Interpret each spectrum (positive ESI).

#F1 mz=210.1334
57.034 5 C3H5O+
70.065 17 C4H8N+
88.076 40 C4H10NO+
106.086 100 C4H12NO2+
118.086 21 C5H12NO2+ (loss of C3H8O3)
139.123 9
182.118 2
192.122 7 C8H18NO4+ (loss of H2O)
210.133 95 precursor
Call: Ion formula C8H20NO5+; adduct and structure open. Class: Organonitrogen compounds. Confidence 1.00. Retention time: 255 s. Energy setting: 40.

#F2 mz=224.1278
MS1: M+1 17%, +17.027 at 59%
51.977 2
58.065 6 C3H8N+
60.081 3 C3H10N+
70.004 2
79.054 16 C6H7+
91.054 10 C7H7+
93.070 45 C7H9+
95.049 3 C6H7O+
105.045 2
119.049 5 C8H7O+
121.065 15 C8H9O+
149.023 8
150.027 12
156.163 2
165.054 31 C9H9O3+ (loss of C3H9N)
178.058 3
224.128 100 precursor
Call: Ion formula C12H18NO3+; adduct and structure open. Confidence 1.00. Retention time: 256 s. Energy setting: 40.
Candidates for C12H18NO3 [M]+, with the chance of each: tyrosine betaine, C[N+](C)(C)C(Cc1ccc(O)cc1)C(=O)O (0.10) | C[N+](C)(C)CC(OC(=O)O)c1ccccc1 (in silico) (0.05) | other (0.85)

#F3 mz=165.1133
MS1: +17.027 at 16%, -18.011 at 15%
50.020 4
59.049 6
59.061 7 C2H7N2+
66.034 5 C4H4N+ (loss of C4H9N3)
81.070 8 C6H9+ (loss of C2H4N4)
83.060 86 C4H7N2+ (loss of C4H6N2)
95.049 4
107.060 8 C6H7N2+ (loss of C2H6N2)
109.101 5
111.957 5
119.086 6
123.080 6
124.087 36 C6H10N3+ (loss of C2H3N)
124.112 4
147.117 6
148.087 52 C8H10N3+ (loss of NH3)
165.114 100 precursor
Call: Ion formula C8H13N4+; adduct and structure open. Confidence 1.00. Retention time: 252 s. Energy setting: 40.

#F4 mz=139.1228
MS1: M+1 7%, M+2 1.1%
70.065 2 C4H8N+ (loss of C4H7N)
74.897 1
81.070 1 C6H9+ (loss of C2H6N2)
84.081 1 C5H10N+ (loss of C3H5N)
97.076 1 C5H9N2+ (loss of C3H6)
98.096 7 C6H12N+ (loss of C2H3N)
100.920 1
111.092 8 C6H11N2+ (loss of C2H4)
121.039 1
139.123 100 precursor
Call: Ion formula C8H15N2+; adduct and structure open. Confidence 1.00. Retention time: 256 s. Energy setting: 40.

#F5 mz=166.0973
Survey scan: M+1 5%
73.065 5 C4H9O+ (loss of C4H3N3)
83.060 2
84.044 3
123.079 4
124.087 100 C6H10N3+ (loss of C2H2O)
125.071 6 C6H9N2O+ (loss of C2H3N)
149.071 5 C8H9N2O+ (loss of NH3)
166.097 38 precursor
Call: Ion formula C8H12N3O+; adduct and structure open. Confidence 0.99. Retention time: 248 s. Energy setting: 40.

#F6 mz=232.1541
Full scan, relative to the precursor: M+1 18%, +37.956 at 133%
60.081 7 C3H10N+
71.049 2 C4H7O+
85.028 100 C4H5O2+
144.101 3 C7H14NO2+ (loss of C4H8O2)
173.081 19 C8H13O4+ (loss of C3H9N)
232.154 58 precursor
Call: [M]+ of CAR 4:0, C11H22NO4; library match, given at the level the spectrum supports. Belongs to acylcarnitine. Retention time: 249 s. Energy setting: 40.

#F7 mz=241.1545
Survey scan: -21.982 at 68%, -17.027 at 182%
58.065 19 C3H8N+
81.070 5 C6H9+
84.081 4 C5H10N+
110.096 3 C7H12N+
123.117 4 C9H15+
125.107 38 C7H13N2+
126.091 7 C7H12NO+
171.113 52 C8H15N2O2+ (loss of C4H6O)
217.850 3
241.155 100 precursor
Call: Ion formula probably C12H21N2O3+. Confidence 0.78. Retention time: 254 s. Energy setting: 40.

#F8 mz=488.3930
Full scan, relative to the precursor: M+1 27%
57.070 59 C4H9+
111.135 8
127.111 22 C8H15O+
179.048 8
228.796 13
228.822 15
279.840 10
304.282 16
314.943 9
327.252 100 C19H35O4+
Call: Ion formula probably C27H54NO6+. Retention time: 253 s. Energy setting: 40.

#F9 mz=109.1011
67.054 86 C5H7+ (loss of C3H6)
67.900 7
79.054 14 C6H7+ (loss of C2H6)
81.070 42 C6H9+ (loss of C2H4)
109.101 100 precursor
Call: Ion formula C8H13+; adduct and structure open. May be an in-source fragment. Confidence 1.00. Retention time: 255 s. Energy setting: 40.

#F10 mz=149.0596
65.038 36 C5H5+ (loss of C4H4O2)
93.033 20 C6H5O+ (loss of C3H4O)
105.033 13 C7H5O+ (loss of C2H4O)
111.044 10 C6H7O2+ (loss of C3H2)
121.028 100 C7H5O2+ (loss of C2H4)
121.039 32
149.059 15 precursor
Call: Ion formula C9H9O2+; adduct and structure open. Confidence 1.00. Retention time: 257 s. Energy setting: 40.
Candidates for C9H10O3 [M+H-H2O]+, with the chance of each: Ethyl salicylate, CCOC(=O)c1ccccc1O (0.20) | 2-Ethoxybenzoic acid, CCOc1ccccc1C(=O)O (0.03) | other (0.77)

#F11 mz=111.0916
55.054 9 C4H7+ (loss of C2H4N2)
69.070 24 C5H9+ (loss of CH2N2)
70.065 15 C4H8N+ (loss of C2H3N)
77.973 2
82.052 2
83.049 2
83.060 7 C4H7N2+ (loss of C2H4)
83.085 3
93.070 5
111.091 100 precursor
Call: Ion formula C6H11N2+; adduct and structure open. Confidence 1.00. Retention time: 255 s. Energy setting: 40.

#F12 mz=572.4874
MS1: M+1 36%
57.070 28 C4H9+
156.927 32
182.893 29
252.805 30
304.286 51
383.316 100 C23H43O4+
Call: triacylglycerol; TG 30:0; C33H62O6; [M+NH4]+. Retention time: 250 s. Energy setting: 40.

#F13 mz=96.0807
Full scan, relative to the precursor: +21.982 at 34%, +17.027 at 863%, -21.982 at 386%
79.054 7 C6H7+ (loss of NH3)
81.057 14
96.081 100 precursor
Call: Ion C6H10N+, likely [M+H]+ of C6H9N; structure open. Confidence 0.92. Retention time: 253 s. Energy setting: 40.
Candidates for C6H9N [M+H]+, with the chance of each: 2,5-Dimethyl-1H-pyrrole, Cc1ccc(C)[nH]1 (0.29) | 2,4-dimethyl-1H-pyrrole, Cc1c[nH]c(C)c1 (0.08) | 2,3-dimethyl-1H-pyrrole, Cc1cc[nH]c1C (0.03) | other (0.60)

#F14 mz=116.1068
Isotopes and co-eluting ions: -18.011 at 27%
55.054 6 C4H7+ (loss of C2H7NO)
59.990 5
70.065 26 C4H8N+ (loss of C2H6O)
71.085 7 C5H11+ (loss of CH3NO)
72.081 49 C4H10N+ (loss of C2H4O)
74.096 19 C4H12N+ (loss of C2H2O)
74.927 13
81.070 13 C6H9+ (loss of H2O + NH3)
88.021 4
88.076 9 C4H10NO+ (loss of C2H4)
98.096 100 C6H12N+ (loss of H2O)
112.990 4
116.107 79 precursor
Call: Ion formula C6H14NO+; adduct and structure open. Confidence 1.00. Retention time: 256 s. Energy setting: 40.

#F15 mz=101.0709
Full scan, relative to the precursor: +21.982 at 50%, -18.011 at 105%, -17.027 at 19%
55.054 15
59.060 100 C2H7N2+ (loss of C2H2O)
60.044 5 C2H6NO+ (loss of C2H3N)
71.049 7
83.049 9
101.071 8 precursor
Call: Ion C4H9N2O+, likely [M+H]+ of C4H8N2O; structure open. Confidence 0.96. Retention time: 251 s. Energy setting: 40.

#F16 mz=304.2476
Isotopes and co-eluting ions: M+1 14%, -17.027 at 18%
55.055 6 C4H7+
69.070 45 C5H9+
91.054 13 C7H7+
111.117 100 C8H15+
140.923 5
199.169 23 C12H23O2+
199.999 5
215.040 5
257.123 5
Call: Ion formula C16H34NO4+; adduct and structure open. Class: Carboxylic acids and derivatives. Confidence 1.00. Retention time: 249 s. Energy setting: 40.

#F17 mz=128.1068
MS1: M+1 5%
56.929 1
58.065 8 C3H8N+ (loss of C4H6O)
60.044 20 C2H6NO+ (loss of C5H8)
69.070 21 C5H9+ (loss of C2H5NO)
100.075 5 C5H10NO+ (loss of C2H4)
128.107 100 precursor
Call: Ion formula C7H14NO+; adduct and structure open. Confidence 1.00. Retention time: 257 s. Energy setting: 40.

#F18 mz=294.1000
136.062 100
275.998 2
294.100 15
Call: Unassigned. Retention time: 249 s. Energy setting: 40.

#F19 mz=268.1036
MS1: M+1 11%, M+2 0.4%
136.062 100 C5H6N5+
268.103 11 precursor
Call: Ion formula C10H14N5O4+; adduct and structure open. Confidence 0.92. Retention time: 252 s. Energy setting: 40.
Candidates for C10H13N5O4 [M+H]+, with the chance of each: 2-(hydroxymethyl)-5-(2-imino-1H-purin-9-yl)oxolane-3,4-diol, N=c1nc2c(c[nH]1)ncn2C1OC(CO)C(O)C1O (0.14) | Adenosine, Nc1ncnc2c1ncn2C1OC(CO)C(O)C1O (0.07) | 2-(6-aminopurin-9-yl)-5-methoxyoxolane-3,4-diol, COC1OC(n2cnc3c(N)ncnc32)C(O)C1O (0.06) | other (0.73)

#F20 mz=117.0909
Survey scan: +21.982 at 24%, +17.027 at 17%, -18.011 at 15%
59.049 100 C3H7O+ (loss of C3H6O)
75.936 24
99.100 32
Call: Ion formula C6H13O2+; adduct and structure open. Confidence 0.99. Retention time: 255 s. Energy setting: 40.

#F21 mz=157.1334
58.065 4
69.070 10 C5H9+ (loss of C3H8N2O)
70.065 27 C4H8N+ (loss of C4H9NO)
72.081 4 C4H10N+ (loss of C4H7NO)
74.927 28
74.937 6
88.076 5 C4H10NO+ (loss of C4H7N)
93.070 4 C7H9+ (loss of CH8N2O)
96.080 21 C6H10N+ (loss of C2H7NO)
97.064 5 C6H9O+ (loss of C2H8N2)
103.954 4
111.117 5
113.107 100 C6H13N2+ (loss of C2H4O)
114.091 11 C6H12NO+ (loss of C2H5N)
115.954 25
115.964 11
133.965 27
157.134 13 precursor
Call: Ion formula C8H17N2O+; adduct and structure open. Confidence 0.95. Retention time: 252 s. Energy setting: 40.

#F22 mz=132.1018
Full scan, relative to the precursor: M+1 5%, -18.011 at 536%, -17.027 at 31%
70.065 9 C4H8N+ (loss of C2H6O2)
72.081 2
84.081 2 C5H10N+ (loss of CH4O2)
86.096 2 C5H12N+ (loss of CH2O2)
88.075 11 C4H10NO+ (loss of C2H4O)
114.091 21 C6H12NO+ (loss of H2O)
132.102 100 precursor
Call: Tentative: 4-(2-Hydroxyethyl)morpholine (C6H13NO2, [M+H]+), OCCN1CCOCC1, or a close isomer. Retention time: 251 s. Energy setting: 40.

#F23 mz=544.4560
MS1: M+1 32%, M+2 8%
57.070 39 C4H9+
62.972 10
71.085 14 C5H11+
81.070 15 C6H9+
127.112 10 C8H15O+
155.143 11 C10H19O+
199.775 9
355.283 100 C21H39O4+
383.316 37 C23H43O4+
493.217 10
Call: Ion C31H62NO6+, likely [M+NH4]+ of C31H58O6; structure open. Class: Glycerolipids. Confidence 0.96. Retention time: 252 s. Energy setting: 40.

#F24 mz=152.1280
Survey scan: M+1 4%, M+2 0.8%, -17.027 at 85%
53.072 2
59.049 100 C3H7O+ (loss of C3H11NO2)
73.065 15 C4H9O+ (loss of C2H9NO2)
89.059 4
117.091 13 C6H13O2+ (loss of H2O + NH3)
135.101 10 C6H15O3+ (loss of NH3)
Call: Ion C6H18NO3+, likely [M+NH4]+ of C6H14O3; structure open. Class: Organooxygen compounds. Confidence 0.98. Retention time: 251 s. Energy setting: 40.

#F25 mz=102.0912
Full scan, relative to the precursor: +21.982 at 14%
56.050 2 C3H6N+ (loss of C2H6O)
57.045 7
57.070 2 C4H9+ (loss of CH3NO)
58.065 6 C3H8N+ (loss of C2H4O)
59.938 2
60.044 6 C2H6NO+ (loss of C3H6)
60.081 2 C3H10N+ (loss of C2H2O)
74.060 20 C3H8NO+ (loss of C2H4)
74.096 5 C4H12N+ (loss of CO)
84.080 3 C5H10N+ (loss of H2O)
85.998 2
102.091 100 precursor
Call: Ion formula C5H12NO+; adduct and structure open. Class: Carboxylic acids and derivatives. Confidence 1.00. Retention time: 252 s. Energy setting: 40.

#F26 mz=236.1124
146.989 14
159.065 100 C7H11O4+ (loss of C2H7NO2)
Call: Ion formula C9H18NO6+; adduct and structure open. Confidence 1.00. Retention time: 252 s. Energy setting: 40.
Candidates for C9H14O6 [M+NH4]+, with the chance of each: triacetin, CC(=O)OCC(COC(C)=O)OC(C)=O (0.16) | other (0.84)

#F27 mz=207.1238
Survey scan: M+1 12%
66.034 4 C4H4N+
69.070 2
73.065 4 C4H9O+
81.070 3
83.060 32 C4H7N2+
84.044 4 C4H6NO+
115.964 7
124.087 26 C6H10N3+ (loss of C4H5NO)
125.071 3
137.096 3
148.087 33 C8H10N3+ (loss of C2H5NO)
165.113 100 C8H13N4+ (loss of C2H2O)
166.097 19 C8H12N3O+ (loss of C2H3N)
184.002 3
207.124 41 precursor
Call: Ion formula C10H15N4O+; adduct and structure open. Confidence 0.95. Retention time: 250 s. Energy setting: 40.

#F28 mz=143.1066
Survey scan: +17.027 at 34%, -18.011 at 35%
55.054 57 C4H7+ (loss of C4H8O2)
59.049 37 C3H7O+ (loss of C5H8O)
71.049 35 C4H7O+ (loss of C4H8O)
83.085 33 C6H11+ (loss of C2H4O2)
85.064 25 C5H9O+ (loss of C3H6O)
97.101 100 C7H13+ (loss of CH2O2)
100.112 23
125.096 30 C8H13O+ (loss of H2O)
143.106 61 precursor
Call: Ion C8H15O2+, likely [M+H]+ of C8H14O2; structure open. Confidence 0.72. Retention time: 250 s. Energy setting: 40.

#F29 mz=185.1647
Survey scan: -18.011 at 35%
70.065 18 C4H8N+
72.081 55 C4H10N+
81.070 8 C6H9+
97.076 18 C5H9N2+ (loss of C5H12O)
98.096 10 C6H12N+ (loss of C4H9NO)
107.085 10 C8H11+ (loss of C2H10N2O)
109.102 8 C8H13+ (loss of C2H8N2O)
112.100 17
114.092 63 C6H12NO+ (loss of C4H9N)
121.101 11 C9H13+ (loss of CH8N2O)
125.107 26 C7H13N2+ (loss of C3H8O)
129.110 13
139.112 9 C9H15O+ (loss of CH6N2)
141.139 100 C8H17N2+ (loss of C2H4O)
142.122 15 C8H16NO+ (loss of C2H5N)
167.106 9
168.138 15 C10H18NO+ (loss of NH3)
185.165 47 precursor
Call: Ion formula C10H21N2O+; adduct and structure open. Confidence 0.95. Retention time: 255 s. Energy setting: 40.

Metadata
Acquired on: Thermo Q Exactive HF-X Orbitrap
Run type: pooled QC
Method: data-dependent MS/MS, positive mode
Sample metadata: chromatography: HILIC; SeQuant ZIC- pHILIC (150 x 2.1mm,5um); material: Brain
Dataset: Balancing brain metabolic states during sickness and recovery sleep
